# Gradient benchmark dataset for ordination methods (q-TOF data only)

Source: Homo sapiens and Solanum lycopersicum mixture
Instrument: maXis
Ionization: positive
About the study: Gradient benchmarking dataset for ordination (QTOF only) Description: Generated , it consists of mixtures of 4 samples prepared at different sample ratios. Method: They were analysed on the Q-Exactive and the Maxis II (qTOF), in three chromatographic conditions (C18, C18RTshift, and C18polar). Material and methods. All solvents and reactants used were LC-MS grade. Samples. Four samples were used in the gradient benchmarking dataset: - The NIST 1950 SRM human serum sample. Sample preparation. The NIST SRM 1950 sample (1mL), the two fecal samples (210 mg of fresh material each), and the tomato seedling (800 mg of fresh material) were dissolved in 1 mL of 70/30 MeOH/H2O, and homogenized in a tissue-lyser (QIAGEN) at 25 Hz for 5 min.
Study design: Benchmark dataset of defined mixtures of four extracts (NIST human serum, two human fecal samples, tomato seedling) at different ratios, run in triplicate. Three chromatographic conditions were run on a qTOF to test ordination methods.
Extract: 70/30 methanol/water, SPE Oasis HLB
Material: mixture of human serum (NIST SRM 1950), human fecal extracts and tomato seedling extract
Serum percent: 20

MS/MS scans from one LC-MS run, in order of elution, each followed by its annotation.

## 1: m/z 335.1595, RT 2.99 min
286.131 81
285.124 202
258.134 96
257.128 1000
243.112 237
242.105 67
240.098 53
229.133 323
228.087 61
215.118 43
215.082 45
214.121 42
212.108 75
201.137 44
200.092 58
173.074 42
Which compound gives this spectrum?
Likely formula C17H22N2O5 ([M+H]+, ion C17H23N2O5+).
Peaks:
- 257.128 = C15H17N2O2+ (C2H6O3 lost)
- 243.112 = C14H15N2O2+ (C3H8O3 lost)
- 229.133 = C14H17N2O+ (C3H6O4 lost)
- 215.118 = C13H15N2O+ (C4H8O4 lost)
- 215.082 = C12H11N2O2+ (C5H12O3 lost)
- 201.137 = C13H17N2+ (C4H6O5 lost)

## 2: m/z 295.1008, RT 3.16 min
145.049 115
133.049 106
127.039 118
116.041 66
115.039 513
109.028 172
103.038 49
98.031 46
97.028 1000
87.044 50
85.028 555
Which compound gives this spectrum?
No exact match. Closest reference: Trehalose, OCC1OC(OC2OC(CO)C(O)C(O)C2O)C(O)C(O)C1O ([M+H-H2O]+ 325.1129), shifted by -30.0106 (-CH2O). Ion formula C11H19O9+. The scaffold is a hypothesis.
Peaks:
- 145.049 = C6H9O4+ (C5H10O5 lost)
- 133.049 = C5H9O4+ (C6H10O5 lost)
- 127.039 = C6H7O3+ (C5H12O6 lost)
- 115.039 = C5H7O3+ (C6H12O6 lost)
- 109.028 = C6H5O2+ (C5H14O7 lost)
- 97.028 = C5H5O2+ (C6H14O7 lost)
- 85.028 = C4H5O2+

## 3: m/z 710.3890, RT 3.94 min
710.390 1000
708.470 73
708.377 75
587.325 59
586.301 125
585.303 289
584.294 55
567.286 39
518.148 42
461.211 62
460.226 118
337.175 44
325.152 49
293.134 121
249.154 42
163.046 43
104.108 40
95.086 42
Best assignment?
Level 4: C39H48FN9O3 | [M+H]+.
Peaks:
- 710.390 = C39H49FN9O3+ (precursor)
- 586.301 = C31H37FN9O2+ (C8H12O lost)
- 584.294 = C36H35FN7+ (C3H14N2O3 lost)

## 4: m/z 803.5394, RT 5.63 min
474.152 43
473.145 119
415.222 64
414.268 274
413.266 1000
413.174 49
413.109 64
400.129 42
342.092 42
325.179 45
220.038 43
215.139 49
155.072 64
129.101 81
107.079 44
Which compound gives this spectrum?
The ion is C48H76NaO8+.
Peaks:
- 415.222 = C26H32NaO3+
- 413.174 = C27H25O4+
- 325.179 = C21H25O3+
- 215.139 = C13H20NaO+

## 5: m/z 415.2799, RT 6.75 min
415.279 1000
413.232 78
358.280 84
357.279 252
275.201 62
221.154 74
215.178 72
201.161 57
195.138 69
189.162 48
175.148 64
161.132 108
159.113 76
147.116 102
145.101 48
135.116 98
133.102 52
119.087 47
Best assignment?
The ion is C24H40NaO4+. Likely class: Steroids and steroid derivatives.
Peaks:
- 415.279 = C24H40NaO4+ (precursor)
- 357.279 = C24H37O2+ (H3NaO2 lost)
- 275.201 = C18H27O2+ (C6H13NaO2 lost)
- 215.178 = C16H23+
- 195.138 = C12H19O2+
- 175.148 = C13H19+
- 161.132 = C12H17+
- 147.116 = C11H15+
- 145.101 = C11H13+
- 135.116 = C10H15+
